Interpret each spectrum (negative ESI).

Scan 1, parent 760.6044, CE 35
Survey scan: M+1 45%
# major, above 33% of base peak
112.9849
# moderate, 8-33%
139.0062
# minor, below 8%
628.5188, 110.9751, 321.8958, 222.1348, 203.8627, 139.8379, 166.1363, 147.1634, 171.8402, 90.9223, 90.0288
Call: Composition C44H83NNaO7-; not identified further. Another ion of the same compound would help confirm this. RT = 592 s.
Assigned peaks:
- 112.9849 C2H2NaO4-

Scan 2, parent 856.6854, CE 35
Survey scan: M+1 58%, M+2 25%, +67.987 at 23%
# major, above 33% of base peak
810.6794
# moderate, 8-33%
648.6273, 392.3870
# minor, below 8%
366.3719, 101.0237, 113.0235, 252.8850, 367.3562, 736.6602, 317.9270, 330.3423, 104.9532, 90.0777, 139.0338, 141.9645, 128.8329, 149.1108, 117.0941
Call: Composition C49H94NO10-; not identified further. RT = 592 s.
Assigned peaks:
- 810.6794 C48H92NO8- (loss of CH2O2)
- 648.6273 C42H82NO3-
- 392.3870 C26H50NO-
- 366.3719 C24H48NO-

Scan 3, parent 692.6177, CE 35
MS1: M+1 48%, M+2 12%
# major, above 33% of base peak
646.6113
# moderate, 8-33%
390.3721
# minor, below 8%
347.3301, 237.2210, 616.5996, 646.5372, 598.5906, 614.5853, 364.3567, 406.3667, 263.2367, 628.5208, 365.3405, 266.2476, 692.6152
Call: Composition C43H82NO5-; not identified further. RT = 591 s.
Assigned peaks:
- 692.6152 precursor
- 646.6113 C42H80NO3- (loss of CH2O2)
- 616.5996 C41H78NO2- (loss of C2H4O3)
- 614.5853 C41H76NO2- (loss of C2H6O3)
- 598.5906 C41H76NO- (loss of C2H6O4)
- 390.3721 C26H48NO-
- 364.3567 C24H46NO-
- 347.3301 C24H43O-
- 237.2210 C16H29O-

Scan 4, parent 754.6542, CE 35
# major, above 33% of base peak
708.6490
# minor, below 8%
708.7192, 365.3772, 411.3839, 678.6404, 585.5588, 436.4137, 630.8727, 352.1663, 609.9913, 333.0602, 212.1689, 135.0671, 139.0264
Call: Composition C45H88NO7-; not identified further. RT = 588 s.
Assigned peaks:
- 708.6490 C44H86NO5- (loss of CH2O2)
- 365.3772 C25H49O-

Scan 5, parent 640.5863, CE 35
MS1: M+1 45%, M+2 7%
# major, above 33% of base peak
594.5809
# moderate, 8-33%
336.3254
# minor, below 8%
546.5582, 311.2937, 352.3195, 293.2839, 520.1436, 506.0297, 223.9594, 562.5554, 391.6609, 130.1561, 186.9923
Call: Composition C39H78NO5-; not identified further. Class: Sphingolipids. RT = 579 s.
Assigned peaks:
- 594.5809 C38H76NO3- (loss of CH2O2)
- 546.5582 C37H72NO- (loss of C2H6O4)
- 336.3254 C22H42NO-
- 311.2937 C20H39O2-

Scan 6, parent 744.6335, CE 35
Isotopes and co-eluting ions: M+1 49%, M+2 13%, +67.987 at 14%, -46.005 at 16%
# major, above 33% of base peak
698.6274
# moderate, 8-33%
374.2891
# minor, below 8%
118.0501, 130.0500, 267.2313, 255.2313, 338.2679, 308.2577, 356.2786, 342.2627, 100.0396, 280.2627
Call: Composition C43H86NO8-; not identified further. RT = 566 s.
Assigned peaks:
- 698.6274 C42H84NO6- (loss of CH2O2)
- 374.2891 C20H40NO5-
- 267.2313 C17H31O2-
- 130.0500 C5H8NO3-
- 118.0501 C4H8NO3-

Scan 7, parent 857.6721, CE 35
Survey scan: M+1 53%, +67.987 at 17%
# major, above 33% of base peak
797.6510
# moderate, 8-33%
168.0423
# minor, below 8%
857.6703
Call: [M+HCOO]- of SM 42:2;O2, C47H93N2O6P. RT = 539 s.
Assigned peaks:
- 857.6703 precursor
- 797.6510 C46H90N2O6P- (loss of C2H4O2)
- 168.0423 C4H11NO4P-

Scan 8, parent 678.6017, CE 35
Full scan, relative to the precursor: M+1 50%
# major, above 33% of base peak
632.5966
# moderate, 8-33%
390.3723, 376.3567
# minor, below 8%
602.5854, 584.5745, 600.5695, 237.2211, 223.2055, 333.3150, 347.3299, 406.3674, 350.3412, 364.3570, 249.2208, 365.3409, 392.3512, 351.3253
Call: Composition C42H80NO5-; not identified further. RT = 573 s.
Assigned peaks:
- 632.5966 C41H78NO3- (loss of CH2O2)
- 602.5854 C40H76NO2- (loss of C2H4O3)
- 390.3723 C26H48NO-
- 376.3567 C25H46NO-

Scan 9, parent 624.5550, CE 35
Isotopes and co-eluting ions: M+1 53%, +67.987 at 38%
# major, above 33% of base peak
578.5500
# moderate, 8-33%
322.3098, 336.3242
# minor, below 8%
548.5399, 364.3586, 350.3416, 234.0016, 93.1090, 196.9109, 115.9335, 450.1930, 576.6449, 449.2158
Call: Composition C38H74NO5-; not identified further. RT = 538 s.
Assigned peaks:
- 578.5500 C37H72NO3- (loss of CH2O2)
- 548.5399 C36H70NO2- (loss of C2H4O3)
- 350.3416 C23H44NO-
- 322.3098 C21H40NO-

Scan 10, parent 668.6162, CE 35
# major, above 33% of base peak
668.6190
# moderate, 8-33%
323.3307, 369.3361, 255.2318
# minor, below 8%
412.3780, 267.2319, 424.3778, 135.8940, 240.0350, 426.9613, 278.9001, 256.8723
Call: Composition C41H82NO5-; not identified further. Class: Sphingolipids. RT = 576 s.
Assigned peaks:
- 668.6190 precursor
- 424.3778 C26H50NO3-
- 412.3780 C25H50NO3-
- 369.3361 C23H45O3-
- 323.3307 C22H43O-
- 267.2319 C17H31O2-
- 255.2318 C16H31O2-

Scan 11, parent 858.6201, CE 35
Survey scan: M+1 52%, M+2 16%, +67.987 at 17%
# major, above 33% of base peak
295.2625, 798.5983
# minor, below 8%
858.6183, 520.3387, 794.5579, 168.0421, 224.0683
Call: PC 19:1_19:1, C46H88NO8P, [M+HCOO]-; phosphatidylcholine by its class-specific fragments. RT = 517 s.
Assigned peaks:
- 858.6183 precursor
- 798.5983 C45H85NO8P- (loss of C2H4O2)
- 295.2625 C19H35O2-

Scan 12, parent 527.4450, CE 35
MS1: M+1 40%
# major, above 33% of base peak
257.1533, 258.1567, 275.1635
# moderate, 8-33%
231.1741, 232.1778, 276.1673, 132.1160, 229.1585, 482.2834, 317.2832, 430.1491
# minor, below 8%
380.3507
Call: C35H59O3-; most likely C35H60O3 as [M-H]-. No structure assigned. RT = 564 s.
Possible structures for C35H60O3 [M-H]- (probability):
- 43% CCCCCCCCCCCCCCCCCCOC(=O)C=Cc1cc(C(C)(C)C)c(O)c(C(C)(C)C)c1
- 5% octadecyl 2-(3,5-ditert-butyl-2-hydroxyphenyl)prop-2-enoate, C=C(C(=O)OCCCCCCCCCCCCCCCCCC)c1cc(C(C)(C)C)cc(C(C)(C)C)c1O
- 52% something else
Assigned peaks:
- 317.2832 C22H37O-
- 275.1635 C17H23O3-
- 257.1533 C17H21O2-
- 231.1741 C16H23O-
- 229.1585 C16H21O-

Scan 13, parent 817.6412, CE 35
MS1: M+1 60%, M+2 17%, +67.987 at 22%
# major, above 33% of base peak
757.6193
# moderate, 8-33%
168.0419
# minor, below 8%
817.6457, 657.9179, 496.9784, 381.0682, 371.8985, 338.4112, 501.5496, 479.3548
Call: sphingomyelin; SM 39:1;O2; C44H89N2O6P; [M+HCOO]-. Sum composition; the individual chains are not resolved. RT = 522 s.
Assigned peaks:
- 817.6457 precursor
- 757.6193 C43H86N2O6P- (loss of C2H4O2)
- 168.0419 C4H11NO4P-

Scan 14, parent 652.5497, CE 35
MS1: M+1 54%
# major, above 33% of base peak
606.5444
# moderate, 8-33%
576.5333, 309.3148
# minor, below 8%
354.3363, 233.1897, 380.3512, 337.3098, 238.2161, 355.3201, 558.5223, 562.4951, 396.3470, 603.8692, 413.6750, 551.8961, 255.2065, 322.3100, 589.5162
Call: Composition C39H74NO6-; not identified further. RT = 517 s.
Assigned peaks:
- 606.5444 C38H72NO4- (loss of CH2O2)
- 576.5333 C37H70NO3- (loss of C2H4O3)
- 354.3363 C22H44NO2-
- 309.3148 C21H41O-
- 233.1897 C16H25O-

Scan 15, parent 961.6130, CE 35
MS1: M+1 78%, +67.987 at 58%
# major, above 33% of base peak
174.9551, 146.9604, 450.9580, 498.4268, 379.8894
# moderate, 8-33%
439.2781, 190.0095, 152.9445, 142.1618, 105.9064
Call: Unknown. RT = 544 s

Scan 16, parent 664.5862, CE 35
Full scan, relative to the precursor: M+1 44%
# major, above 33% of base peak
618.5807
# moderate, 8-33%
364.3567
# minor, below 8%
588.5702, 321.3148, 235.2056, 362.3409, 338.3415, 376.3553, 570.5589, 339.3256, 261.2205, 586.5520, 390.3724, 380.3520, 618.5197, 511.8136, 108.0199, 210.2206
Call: Composition C41H78NO5-; not identified further. RT = 562 s.
Assigned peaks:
- 618.5807 C40H76NO3- (loss of CH2O2)
- 588.5702 C39H74NO2- (loss of C2H4O3)
- 364.3567 C24H46NO-
- 321.3148 C22H41O-
- 235.2056 C16H27O-

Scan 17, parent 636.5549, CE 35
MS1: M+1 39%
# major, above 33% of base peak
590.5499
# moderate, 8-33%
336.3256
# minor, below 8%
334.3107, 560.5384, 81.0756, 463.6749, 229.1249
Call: Composition C39H74NO5-; not identified further. Class: Fatty Acyls. RT = 521 s.
Assigned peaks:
- 590.5499 C38H72NO3- (loss of CH2O2)
- 560.5384 C37H70NO2- (loss of C2H4O3)
- 336.3256 C22H42NO-
- 334.3107 C22H40NO-

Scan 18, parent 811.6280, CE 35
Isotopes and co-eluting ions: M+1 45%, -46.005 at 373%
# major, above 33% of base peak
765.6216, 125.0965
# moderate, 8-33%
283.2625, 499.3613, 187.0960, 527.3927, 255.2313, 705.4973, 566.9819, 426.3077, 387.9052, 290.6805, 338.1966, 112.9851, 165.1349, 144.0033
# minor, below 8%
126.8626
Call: Composition C47H87O10-; not identified further. RT = 540 s.
Assigned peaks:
- 765.6216 C46H85O8- (loss of CH2O2)
- 527.3927 C30H55O7-
- 499.3613 C28H51O7-
- 283.2625 C18H35O2-
- 255.2313 C16H31O2-
- 187.0960 C9H15O4-
- 125.0965 C8H13O-

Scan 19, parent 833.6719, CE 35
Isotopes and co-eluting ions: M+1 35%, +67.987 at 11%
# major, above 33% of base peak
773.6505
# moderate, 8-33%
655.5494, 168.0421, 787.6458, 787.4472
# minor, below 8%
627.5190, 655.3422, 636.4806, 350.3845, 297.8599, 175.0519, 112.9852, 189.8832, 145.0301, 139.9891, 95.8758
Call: [M+HCOO]- of SM 40:0;O2, C45H93N2O6P (rule-based lipid annotation). RT = 557 s.
Assigned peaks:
- 773.6505 C44H90N2O6P- (loss of C2H4O2)
- 168.0421 C4H11NO4P-

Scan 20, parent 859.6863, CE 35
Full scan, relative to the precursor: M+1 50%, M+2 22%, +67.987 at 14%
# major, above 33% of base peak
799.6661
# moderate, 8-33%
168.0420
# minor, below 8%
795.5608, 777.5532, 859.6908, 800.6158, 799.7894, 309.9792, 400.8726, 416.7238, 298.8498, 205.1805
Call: Lipid: SM 42:1;O2 (C47H95N2O6P, [M+HCOO]-). RT = 552 s.
Assigned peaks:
- 859.6908 precursor
- 799.6661 C46H92N2O6P- (loss of C2H4O2)
- 168.0420 C4H11NO4P-

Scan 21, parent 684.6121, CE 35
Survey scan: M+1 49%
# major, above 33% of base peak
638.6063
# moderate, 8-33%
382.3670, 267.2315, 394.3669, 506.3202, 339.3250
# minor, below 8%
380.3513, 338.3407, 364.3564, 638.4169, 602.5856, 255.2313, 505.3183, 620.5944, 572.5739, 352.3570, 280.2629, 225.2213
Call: Composition C41H82NO6-; not identified further. RT = 573 s.
Assigned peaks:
- 638.6063 C40H80NO4- (loss of CH2O2)
- 602.5856 C40H76NO2- (loss of CH6O4)
- 394.3669 C25H48NO2-
- 382.3670 C24H48NO2-
- 380.3513 C24H46NO2-
- 364.3564 C24H46NO-
- 339.3250 C22H43O2-
- 338.3407 C22H44NO-
- 267.2315 C17H31O2-

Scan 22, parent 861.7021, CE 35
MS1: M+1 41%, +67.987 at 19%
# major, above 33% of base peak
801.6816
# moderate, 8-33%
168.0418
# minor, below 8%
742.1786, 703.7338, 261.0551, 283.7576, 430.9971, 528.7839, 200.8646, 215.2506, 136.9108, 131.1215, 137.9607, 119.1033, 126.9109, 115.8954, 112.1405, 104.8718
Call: SM 42:0;O2, C47H97N2O6P, [M+HCOO]-; sphingomyelin by its class-specific fragments. Sum composition; the individual chains are not resolved. RT = 593 s.
Assigned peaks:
- 801.6816 C46H94N2O6P- (loss of C2H4O2)
- 168.0418 C4H11NO4P-

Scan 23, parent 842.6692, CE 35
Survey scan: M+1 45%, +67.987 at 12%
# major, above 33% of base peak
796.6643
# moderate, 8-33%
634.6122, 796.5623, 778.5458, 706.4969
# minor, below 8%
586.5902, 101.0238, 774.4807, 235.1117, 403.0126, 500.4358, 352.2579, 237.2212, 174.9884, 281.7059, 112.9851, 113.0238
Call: Composition C48H92NO10-; not identified further. RT = 573 s.
Assigned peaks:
- 796.6643 C47H90NO8- (loss of CH2O2)
- 634.6122 C41H80NO3-
- 586.5902 C40H76NO-

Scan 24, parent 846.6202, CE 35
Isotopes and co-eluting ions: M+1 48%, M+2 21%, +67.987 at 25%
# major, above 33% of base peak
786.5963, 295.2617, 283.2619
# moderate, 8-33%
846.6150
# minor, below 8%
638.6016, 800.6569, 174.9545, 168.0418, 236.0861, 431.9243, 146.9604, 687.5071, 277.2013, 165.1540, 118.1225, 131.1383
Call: Lipid: PC 18:0_19:1 (C45H88NO8P, [M+HCOO]-). RT = 526 s.
Assigned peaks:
- 846.6150 precursor
- 786.5963 C44H85NO8P- (loss of C2H4O2)
- 295.2617 C19H35O2-
- 283.2619 C18H35O2-

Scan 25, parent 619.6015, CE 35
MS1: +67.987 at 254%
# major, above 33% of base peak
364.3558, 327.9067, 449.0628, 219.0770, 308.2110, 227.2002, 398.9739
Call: No annotation. RT = 594 s

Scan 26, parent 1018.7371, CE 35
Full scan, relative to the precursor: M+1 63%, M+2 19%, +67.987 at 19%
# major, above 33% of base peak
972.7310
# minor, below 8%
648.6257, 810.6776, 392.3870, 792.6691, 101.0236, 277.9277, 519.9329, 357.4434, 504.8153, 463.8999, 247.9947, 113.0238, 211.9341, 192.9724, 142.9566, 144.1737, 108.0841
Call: Composition C55H104NO15-; not identified further. RT = 571 s.
Assigned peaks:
- 972.7310 C54H102NO13- (loss of CH2O2)
- 810.6776 C48H92NO8-
- 648.6257 C42H82NO3-
- 392.3870 C26H50NO-

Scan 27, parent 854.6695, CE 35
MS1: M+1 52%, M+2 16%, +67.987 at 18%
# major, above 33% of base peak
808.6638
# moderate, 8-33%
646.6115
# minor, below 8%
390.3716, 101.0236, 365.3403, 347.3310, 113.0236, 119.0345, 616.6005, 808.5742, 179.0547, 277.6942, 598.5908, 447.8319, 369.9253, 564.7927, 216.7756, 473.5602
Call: Composition C49H92NO10-; not identified further. RT = 552 s.
Assigned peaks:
- 808.6638 C48H90NO8- (loss of CH2O2)
- 646.6115 C42H80NO3-
- 390.3716 C26H48NO-

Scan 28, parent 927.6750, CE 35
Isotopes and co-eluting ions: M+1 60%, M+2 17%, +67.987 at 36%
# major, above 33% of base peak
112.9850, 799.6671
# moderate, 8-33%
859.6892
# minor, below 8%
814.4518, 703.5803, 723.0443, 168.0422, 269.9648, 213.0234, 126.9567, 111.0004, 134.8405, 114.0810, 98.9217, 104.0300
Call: Composition C49H97N2NaO10P-; not identified further. Another ion of the same compound would help confirm this. RT = 580 s.
Assigned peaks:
- 799.6671 C46H92N2O6P-
- 269.9648 C5H5NO10P-
- 126.9567 C2HNaO3P-
- 112.9850 C2H2NaO4-

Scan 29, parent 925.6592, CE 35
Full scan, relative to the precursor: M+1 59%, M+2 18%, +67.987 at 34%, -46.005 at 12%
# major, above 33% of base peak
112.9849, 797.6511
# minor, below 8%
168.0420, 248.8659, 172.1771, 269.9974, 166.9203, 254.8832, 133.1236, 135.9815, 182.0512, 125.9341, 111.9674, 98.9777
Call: Composition C49H95N2NaO10P-; not identified further. Another ion of the same compound would help confirm this. RT = 539 s.
Assigned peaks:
- 797.6511 C46H90N2O6P-
- 133.1236 C7H17O2-
- 112.9849 C2H2NaO4-

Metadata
Source: Homo sapiens
MS platform: Obitrap ID-X Tribrid
Time: 872 days post-mortem
Material: tibial bone
Decomposition stage: Skeletonised
Clinical group: deceased body donor
Method: HILIC, negative ESI, metabolomics
Dataset: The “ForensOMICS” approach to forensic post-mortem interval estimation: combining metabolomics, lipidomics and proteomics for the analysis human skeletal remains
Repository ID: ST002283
